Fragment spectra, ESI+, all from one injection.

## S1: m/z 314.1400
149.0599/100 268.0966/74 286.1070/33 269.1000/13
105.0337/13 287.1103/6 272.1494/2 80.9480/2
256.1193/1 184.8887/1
The ion is C18H20NO4+. Class: Coumarins and derivatives. Confidence 1.00. RT 5.5 min.
Fragment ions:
- 105.0337 C7H5O+
- 149.0599 C9H9O2+
- 268.0966 C16H14NO3+ (loss of C2H6O)
- 286.1070 C16H16NO4+ (loss of C2H4)

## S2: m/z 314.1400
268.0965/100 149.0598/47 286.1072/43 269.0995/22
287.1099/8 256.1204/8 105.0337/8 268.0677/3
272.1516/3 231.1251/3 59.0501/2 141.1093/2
C18H19NO4, seen as [M+H]+; assigned to Coumarin 314, CCOC(=O)c1cc2cc3c4c(c2oc1=O)CCCN4CCC3. Class: Coumarins and derivatives. Confidence 0.95. RT 6.1 min.
Fragment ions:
- 105.0337 C7H5O+
- 149.0598 C9H9O2+
- 268.0965 C16H14NO3+ (loss of C2H6O)
- 286.1072 C16H16NO4+ (loss of C2H4)
Chance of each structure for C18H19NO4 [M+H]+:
- Coumarin 314, CCOC(=O)c1cc2cc3c4c(c2oc1=O)CCCN4CCC3: 95%
- none of these: 5%

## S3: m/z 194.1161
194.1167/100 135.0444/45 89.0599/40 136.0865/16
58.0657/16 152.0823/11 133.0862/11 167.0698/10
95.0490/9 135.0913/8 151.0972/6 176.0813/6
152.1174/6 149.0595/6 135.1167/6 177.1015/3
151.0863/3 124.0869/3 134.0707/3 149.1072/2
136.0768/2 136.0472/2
The ion is C11H16NO2+. Confidence 1.00. RT 5.0 min.
Fragment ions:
- 58.0657 C3H8N+
- 95.0490 C6H7O+ (loss of C5H9NO)
- 135.0444 C8H7O2+ (loss of C3H9N)
- 135.1167 C10H15+ (loss of CHNO2)
- 136.0768 C8H10NO+ (loss of C3H6O)
- 149.0595 C9H9O2+ (loss of C2H7N)
- 194.1167 C11H16NO2+ (precursor)
Chance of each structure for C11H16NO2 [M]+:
- (4-carboxyphenyl)methyl-trimethylazanium, C[N+](C)(C)Cc1ccc(C(=O)O)cc1: 23%
- none of these: 77%

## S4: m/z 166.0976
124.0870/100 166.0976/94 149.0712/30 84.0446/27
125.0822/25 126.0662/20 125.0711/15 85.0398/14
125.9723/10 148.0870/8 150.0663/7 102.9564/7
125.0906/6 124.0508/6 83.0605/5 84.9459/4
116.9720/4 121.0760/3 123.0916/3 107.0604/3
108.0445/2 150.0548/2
The ion is C8H12N3O+. Confidence 1.00. RT 6.1 min.
Fragment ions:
- 83.0605 C4H7N2+ (loss of C4H5NO)
- 84.0446 C4H6NO+ (loss of C4H6N2)
- 85.0398 C3H5N2O+ (loss of C5H7N)
- 124.0508 C5H6N3O+ (loss of C3H6)
- 124.0870 C6H10N3+ (loss of C2H2O)
- 125.0711 C6H9N2O+ (loss of C2H3N)
- 126.0662 C5H8N3O+ (loss of C3H4)
- 148.0870 C8H10N3+ (loss of H2O)
- 149.0712 C8H9N2O+ (loss of NH3)
- 150.0663 C7H8N3O+ (loss of CH4)
- 166.0976 C8H12N3O+ (precursor)

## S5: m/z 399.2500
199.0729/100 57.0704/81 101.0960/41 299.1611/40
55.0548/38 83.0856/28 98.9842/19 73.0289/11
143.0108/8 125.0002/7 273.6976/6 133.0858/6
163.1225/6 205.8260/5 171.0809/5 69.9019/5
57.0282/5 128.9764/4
C18H39O7P, seen as [M+H]+; assigned to Tri(butoxyethyl)phosphate, CCCCOCCOP(=O)(OCCOCCCC)OCCOCCCC. Confidence 0.96. RT 5.6 min.
Fragment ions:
- 55.0548 C4H7+
- 57.0704 C4H9+ (*CCCC)
- 73.0289 C3H5O2+
- 83.0856 C6H11+
- 98.9842 H4O4P+
- 101.0960 C6H13O+ (*CCOCCCC)
- 125.0002 C2H6O4P+
- 133.0858 C6H13O3+
- 143.0108 C2H8O5P+
- 171.0809 C12H11O+
- 199.0729 C6H16O5P+
- 299.1611 C12H28O6P+ (*OP(=O)(OCCOCCCC)OCCOCCCC)
Chance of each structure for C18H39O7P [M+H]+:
- Tri(butoxyethyl)phosphate, CCCCOCCOP(=O)(OCCOCCCC)OCCOCCCC: 96%
- none of these: 4%

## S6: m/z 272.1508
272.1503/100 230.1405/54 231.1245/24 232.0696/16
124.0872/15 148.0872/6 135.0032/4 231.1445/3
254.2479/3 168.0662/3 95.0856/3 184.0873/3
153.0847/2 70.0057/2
The ion is C14H18N5O+. Another ion of the same compound would help confirm this. Confidence 0.97. RT 4.9 min.
Fragment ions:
- 95.0856 C7H11+
- 124.0872 C6H10N3+
- 148.0872 C8H10N3+
- 184.0873 C11H10N3+ (loss of C3H8N2O)
- 230.1405 C12H16N5+ (loss of C2H2O)
- 231.1245 C12H15N4O+ (loss of C2H3N)
- 272.1503 C14H18N5O+ (precursor)

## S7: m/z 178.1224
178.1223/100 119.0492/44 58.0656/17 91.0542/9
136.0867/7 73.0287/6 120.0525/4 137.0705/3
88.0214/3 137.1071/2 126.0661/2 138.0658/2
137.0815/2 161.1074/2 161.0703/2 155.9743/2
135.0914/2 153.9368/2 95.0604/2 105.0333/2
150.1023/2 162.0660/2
The ion is C11H16NO+. Confidence 1.00. RT 5.3 min.
Fragment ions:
- 58.0656 C3H8N+
- 91.0542 C7H7+ (loss of C4H9NO)
- 119.0492 C8H7O+ (loss of C3H9N)
- 178.1223 C11H16NO+ (precursor)
Chance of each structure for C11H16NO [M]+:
- (2-formylphenyl)methyl-trimethylazanium, C[N+](C)(C)Cc1ccccc1C=O: 8%
- (3-formylphenyl)methyl-trimethylazanium, C[N+](C)(C)Cc1cccc(C=O)c1: 5%
- none of these: 87%

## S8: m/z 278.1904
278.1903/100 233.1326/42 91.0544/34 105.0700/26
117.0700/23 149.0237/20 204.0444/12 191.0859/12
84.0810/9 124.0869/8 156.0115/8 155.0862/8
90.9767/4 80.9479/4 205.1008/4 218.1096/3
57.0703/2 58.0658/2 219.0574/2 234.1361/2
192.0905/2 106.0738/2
The ion is C20H24N+. Class: Dibenzocycloheptenes. Confidence 1.00. RT 5.5 min.
Fragment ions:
- 57.0703 C4H9+
- 58.0658 C3H8N+
- 84.0810 C5H10N+
- 91.0544 C7H7+
- 105.0700 C8H9+
- 117.0700 C9H9+
- 155.0862 C12H11+
- 191.0859 C15H11+ (loss of C5H13N)
- 205.1008 C16H13+ (loss of C4H11N)
- 233.1326 C18H17+ (loss of C2H7N)
- 278.1903 C20H24N+ (precursor)

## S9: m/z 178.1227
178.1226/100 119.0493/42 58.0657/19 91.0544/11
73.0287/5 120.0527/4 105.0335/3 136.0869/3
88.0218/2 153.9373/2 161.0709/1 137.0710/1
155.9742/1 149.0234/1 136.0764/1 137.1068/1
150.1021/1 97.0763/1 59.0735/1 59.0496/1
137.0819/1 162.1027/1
The ion is C11H16NO+. Confidence 1.00. RT 4.9 min.
Fragment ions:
- 58.0657 C3H8N+
- 91.0544 C7H7+ (loss of C4H9NO)
- 105.0335 C7H5O+ (loss of C4H11N)
- 119.0493 C8H7O+ (loss of C3H9N)
- 178.1226 C11H16NO+ (precursor)
Chance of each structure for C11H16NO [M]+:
- trimethyl(phenacyl)azanium, C[N+](C)(C)CC(=O)c1ccccc1: 40%
- (2-formylphenyl)methyl-trimethylazanium, C[N+](C)(C)Cc1ccccc1C=O: 14%
- (3-formylphenyl)methyl-trimethylazanium, C[N+](C)(C)Cc1cccc(C=O)c1: 10%
- (4-formylphenyl)methyl-trimethylazanium, C[N+](C)(C)Cc1ccc(C=O)cc1: 3%
- none of these: 33%

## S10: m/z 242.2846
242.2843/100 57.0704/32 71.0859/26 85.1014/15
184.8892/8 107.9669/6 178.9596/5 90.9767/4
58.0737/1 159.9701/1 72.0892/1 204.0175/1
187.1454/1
The ion is C16H36N+. Class: Organonitrogen compounds. Confidence 1.00. RT 5.0 min.
Fragment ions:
- 57.0704 C4H9+
- 71.0859 C5H11+
- 85.1014 C6H13+
- 242.2843 C16H36N+ (precursor)

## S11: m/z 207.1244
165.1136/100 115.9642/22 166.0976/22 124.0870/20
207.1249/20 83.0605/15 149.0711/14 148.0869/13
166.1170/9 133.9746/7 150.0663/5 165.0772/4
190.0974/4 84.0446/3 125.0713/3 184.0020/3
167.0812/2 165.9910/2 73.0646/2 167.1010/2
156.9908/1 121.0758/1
The ion is C10H15N4O+. Confidence 0.95. RT 6.3 min.
Fragment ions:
- 83.0605 C4H7N2+
- 124.0870 C6H10N3+ (loss of C4H5NO)
- 148.0869 C8H10N3+ (loss of C2H5NO)
- 149.0711 C8H9N2O+ (loss of C2H6N2)
- 150.0663 C7H8N3O+ (loss of C3H7N)
- 165.0772 C7H9N4O+ (loss of C3H6)
- 165.1136 C8H13N4+ (loss of C2H2O)
- 166.0976 C8H12N3O+ (loss of C2H3N)
- 207.1249 C10H15N4O+ (precursor)

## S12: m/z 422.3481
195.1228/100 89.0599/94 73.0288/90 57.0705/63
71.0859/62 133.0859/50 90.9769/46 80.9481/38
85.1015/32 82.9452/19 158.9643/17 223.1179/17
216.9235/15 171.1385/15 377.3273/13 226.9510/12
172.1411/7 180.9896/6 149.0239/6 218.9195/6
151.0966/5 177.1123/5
C22H48NO6+; most likely C22H44O6 as [M+NH4]+. No structure assigned. Class: Carboxylic acids and derivatives. Confidence 0.93. RT 5.1 min.
Fragment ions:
- 57.0705 C4H9+
- 71.0859 C5H11+
- 73.0288 C3H5O2+
- 85.1015 C6H13+
- 151.0966 C6H15O4+
- 171.1385 C10H19O2+
- 195.1228 C8H19O5+
- 223.1179 C9H19O6+
- 377.3273 C21H45O5+ (loss of CH3NO)

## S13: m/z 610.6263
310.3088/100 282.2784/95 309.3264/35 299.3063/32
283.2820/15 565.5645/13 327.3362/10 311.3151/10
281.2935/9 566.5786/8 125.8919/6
The ion is C38H80N3O2+. Another ion of the same compound would help confirm this. Confidence 0.92. RT 6.1 min.
Fragment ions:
- 281.2935 C18H37N2+
- 282.2784 C18H36NO+
- 299.3063 C18H39N2O+
- 309.3264 C20H41N2+
- 310.3088 C20H40NO+
- 327.3362 C20H43N2O+
- 565.5645 C36H73N2O2+ (loss of C2H7N)

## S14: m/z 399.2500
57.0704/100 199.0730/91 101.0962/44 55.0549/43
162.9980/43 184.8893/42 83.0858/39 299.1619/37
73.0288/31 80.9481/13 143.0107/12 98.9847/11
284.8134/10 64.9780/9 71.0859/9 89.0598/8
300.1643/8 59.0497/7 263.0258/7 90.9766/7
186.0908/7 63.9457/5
C18H39O7P, seen as [M+H]+; assigned to Tri(butoxyethyl)phosphate, CCCCOCCOP(=O)(OCCOCCCC)OCCOCCCC. Class: Organic phosphoric acids and derivatives. Confidence 0.91. RT 5.5 min.
Fragment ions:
- 55.0549 C4H7+
- 57.0704 C4H9+ (*CCCC)
- 59.0497 C3H7O+
- 71.0859 C5H11+
- 73.0288 C3H5O2+
- 83.0858 C6H11+
- 89.0598 C4H9O2+
- 98.9847 H4O4P+
- 101.0962 C6H13O+ (*CCOCCCC)
- 143.0107 C2H8O5P+
- 199.0730 C6H16O5P+
- 299.1619 C12H28O6P+ (*OP(=O)(OCCOCCCC)OCCOCCCC)
Chance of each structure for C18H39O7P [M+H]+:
- Tri(butoxyethyl)phosphate, CCCCOCCOP(=O)(OCCOCCCC)OCCOCCCC: 91%
- none of these: 9%

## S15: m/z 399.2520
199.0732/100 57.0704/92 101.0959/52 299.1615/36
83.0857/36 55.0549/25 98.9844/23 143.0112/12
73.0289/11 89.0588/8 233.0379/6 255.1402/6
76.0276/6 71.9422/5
The ion is C18H40O7P+. Class: Organic phosphoric acids and derivatives. Confidence 1.00. RT 6.2 min.
Fragment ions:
- 55.0549 C4H7+
- 57.0704 C4H9+
- 73.0289 C3H5O2+
- 83.0857 C6H11+
- 89.0588 C4H9O2+
- 98.9844 H4O4P+
- 101.0959 C6H13O+
- 143.0112 C2H8O5P+
- 199.0732 C6H16O5P+
- 299.1615 C12H28O6P+

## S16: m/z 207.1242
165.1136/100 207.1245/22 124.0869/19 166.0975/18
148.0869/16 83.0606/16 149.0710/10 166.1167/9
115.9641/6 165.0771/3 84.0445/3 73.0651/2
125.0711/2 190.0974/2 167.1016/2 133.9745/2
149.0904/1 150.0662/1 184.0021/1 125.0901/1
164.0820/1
C10H15N4O+; most likely C10H14N4O as [M+H]+. No structure assigned. Confidence 0.79. RT 5.8 min.
Fragment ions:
- 83.0606 C4H7N2+
- 124.0869 C6H10N3+ (loss of C4H5NO)
- 148.0869 C8H10N3+ (loss of C2H5NO)
- 149.0710 C8H9N2O+ (loss of C2H6N2)
- 165.1136 C8H13N4+ (loss of C2H2O)
- 166.0975 C8H12N3O+ (loss of C2H3N)
- 207.1245 C10H15N4O+ (precursor)

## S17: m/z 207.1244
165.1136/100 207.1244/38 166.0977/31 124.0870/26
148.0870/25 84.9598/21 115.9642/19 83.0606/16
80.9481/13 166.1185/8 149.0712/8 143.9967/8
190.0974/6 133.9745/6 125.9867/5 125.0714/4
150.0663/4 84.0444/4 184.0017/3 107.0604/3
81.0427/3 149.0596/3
The ion is C10H15N4O+. Confidence 1.00. RT 5.0 min.
Fragment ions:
- 83.0606 C4H7N2+
- 84.0444 C4H6NO+
- 124.0870 C6H10N3+ (loss of C4H5NO)
- 125.0714 C6H9N2O+ (loss of C4H6N2)
- 148.0870 C8H10N3+ (loss of C2H5NO)
- 149.0712 C8H9N2O+ (loss of C2H6N2)
- 150.0663 C7H8N3O+ (loss of C3H7N)
- 165.1136 C8H13N4+ (loss of C2H2O)
- 166.0977 C8H12N3O+ (loss of C2H3N)
- 190.0974 C10H12N3O+ (loss of NH3)
- 207.1244 C10H15N4O+ (precursor)

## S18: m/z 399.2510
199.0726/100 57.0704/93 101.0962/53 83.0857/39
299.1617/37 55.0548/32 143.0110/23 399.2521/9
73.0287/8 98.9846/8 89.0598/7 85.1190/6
C18H39O7P, seen as [M+H]+; assigned to Tri(butoxyethyl)phosphate, CCCCOCCOP(=O)(OCCOCCCC)OCCOCCCC. Class: Organic phosphoric acids and derivatives. Confidence 0.97. RT 5.8 min.
Fragment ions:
- 55.0548 C4H7+
- 57.0704 C4H9+ (*CCCC)
- 73.0287 C3H5O2+
- 83.0857 C6H11+
- 89.0598 C4H9O2+
- 98.9846 H4O4P+
- 101.0962 C6H13O+ (*CCOCCCC)
- 143.0110 C2H8O5P+
- 199.0726 C6H16O5P+
- 299.1617 C12H28O6P+ (*OP(=O)(OCCOCCCC)OCCOCCCC)
- 399.2521 C18H40O7P+ (precursor)
Chance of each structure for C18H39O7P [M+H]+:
- Tri(butoxyethyl)phosphate, CCCCOCCOP(=O)(OCCOCCCC)OCCOCCCC: 97%
- none of these: 3%

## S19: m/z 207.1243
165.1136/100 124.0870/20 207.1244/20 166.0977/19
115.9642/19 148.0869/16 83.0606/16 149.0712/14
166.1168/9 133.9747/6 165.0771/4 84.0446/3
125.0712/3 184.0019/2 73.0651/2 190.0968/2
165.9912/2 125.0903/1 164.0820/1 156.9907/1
The ion is C10H15N4O+. Confidence 0.95. RT 6.0 min.
Fragment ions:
- 83.0606 C4H7N2+
- 124.0870 C6H10N3+ (loss of C4H5NO)
- 148.0869 C8H10N3+ (loss of C2H5NO)
- 149.0712 C8H9N2O+ (loss of C2H6N2)
- 165.1136 C8H13N4+ (loss of C2H2O)
- 166.0977 C8H12N3O+ (loss of C2H3N)
- 207.1244 C10H15N4O+ (precursor)

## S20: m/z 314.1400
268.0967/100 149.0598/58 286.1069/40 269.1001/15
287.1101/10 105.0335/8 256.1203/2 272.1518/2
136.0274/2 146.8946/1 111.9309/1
The ion is C18H20NO4+. Class: Coumarins and derivatives. Confidence 1.00. RT 5.7 min.
Fragment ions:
- 105.0335 C7H5O+
- 149.0598 C9H9O2+
- 268.0967 C16H14NO3+ (loss of C2H6O)
- 286.1069 C16H16NO4+ (loss of C2H4)

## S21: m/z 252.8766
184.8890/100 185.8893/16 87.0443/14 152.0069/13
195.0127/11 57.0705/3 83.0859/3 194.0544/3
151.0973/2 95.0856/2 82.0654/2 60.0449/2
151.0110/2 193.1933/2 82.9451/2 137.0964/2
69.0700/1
No annotation. RT 5.2 min.

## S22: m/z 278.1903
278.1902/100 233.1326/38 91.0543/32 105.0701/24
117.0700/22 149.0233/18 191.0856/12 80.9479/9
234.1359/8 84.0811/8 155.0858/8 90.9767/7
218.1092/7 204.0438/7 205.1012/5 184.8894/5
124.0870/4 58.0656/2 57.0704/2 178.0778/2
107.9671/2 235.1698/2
The ion is C20H24N+. Class: Dibenzocycloheptenes. Confidence 1.00. RT 5.3 min.
Fragment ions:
- 57.0704 C4H9+
- 58.0656 C3H8N+
- 84.0811 C5H10N+
- 91.0543 C7H7+
- 105.0701 C8H9+
- 117.0700 C9H9+
- 155.0858 C12H11+
- 191.0856 C15H11+ (loss of C5H13N)
- 205.1012 C16H13+ (loss of C4H11N)
- 233.1326 C18H17+ (loss of C2H7N)
- 278.1902 C20H24N+ (precursor)

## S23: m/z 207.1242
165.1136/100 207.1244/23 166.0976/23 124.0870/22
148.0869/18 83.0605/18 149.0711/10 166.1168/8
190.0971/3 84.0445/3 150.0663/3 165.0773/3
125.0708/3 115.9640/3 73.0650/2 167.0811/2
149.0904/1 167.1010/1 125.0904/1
C10H15N4O+; most likely C10H14N4O as [M+H]+. No structure assigned. Confidence 0.80. RT 5.6 min.
Fragment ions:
- 83.0605 C4H7N2+
- 124.0870 C6H10N3+ (loss of C4H5NO)
- 148.0869 C8H10N3+ (loss of C2H5NO)
- 149.0711 C8H9N2O+ (loss of C2H6N2)
- 165.1136 C8H13N4+ (loss of C2H2O)
- 166.0976 C8H12N3O+ (loss of C2H3N)
- 207.1244 C10H15N4O+ (precursor)

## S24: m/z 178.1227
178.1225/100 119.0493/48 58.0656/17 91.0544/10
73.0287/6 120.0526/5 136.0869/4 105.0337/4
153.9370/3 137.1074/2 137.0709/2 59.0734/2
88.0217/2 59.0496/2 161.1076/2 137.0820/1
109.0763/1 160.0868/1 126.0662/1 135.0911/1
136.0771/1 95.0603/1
The ion is C11H16NO+. Confidence 1.00. RT 5.1 min.
Fragment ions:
- 58.0656 C3H8N+
- 91.0544 C7H7+ (loss of C4H9NO)
- 105.0337 C7H5O+ (loss of C4H11N)
- 119.0493 C8H7O+ (loss of C3H9N)
- 178.1225 C11H16NO+ (precursor)
Chance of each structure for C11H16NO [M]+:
- trimethyl(phenacyl)azanium, C[N+](C)(C)CC(=O)c1ccccc1: 40%
- (2-formylphenyl)methyl-trimethylazanium, C[N+](C)(C)Cc1ccccc1C=O: 14%
- (3-formylphenyl)methyl-trimethylazanium, C[N+](C)(C)Cc1cccc(C=O)c1: 10%
- (4-formylphenyl)methyl-trimethylazanium, C[N+](C)(C)Cc1ccc(C=O)cc1: 3%
- none of these: 33%

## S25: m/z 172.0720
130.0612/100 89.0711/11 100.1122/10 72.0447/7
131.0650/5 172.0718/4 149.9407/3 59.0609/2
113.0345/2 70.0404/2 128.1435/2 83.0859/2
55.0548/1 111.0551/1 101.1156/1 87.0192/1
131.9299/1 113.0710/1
C6H10N3O3+; most likely C6H9N3O3 as [M+H]+. No structure assigned. Confidence 0.92. RT 5.2 min.
Fragment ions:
- 72.0447 C3H6NO+
- 89.0711 C3H9N2O+ (loss of C3HNO2)
- 130.0612 C4H8N3O2+ (loss of C2H2O)
- 172.0718 C6H10N3O3+ (precursor)
Chance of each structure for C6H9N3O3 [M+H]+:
- 1-[2-(nitromethylidene)imidazolidin-1-yl]ethanone, CC(=O)N1CCNC1=C[N+](=O)[O-]: 11%
- none of these: 89%

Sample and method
Source: Homo sapiens
Mass spectrometer: Q Exactive
Extract: ethanol-water (9:1)
Method: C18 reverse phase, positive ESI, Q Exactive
Run type: standard
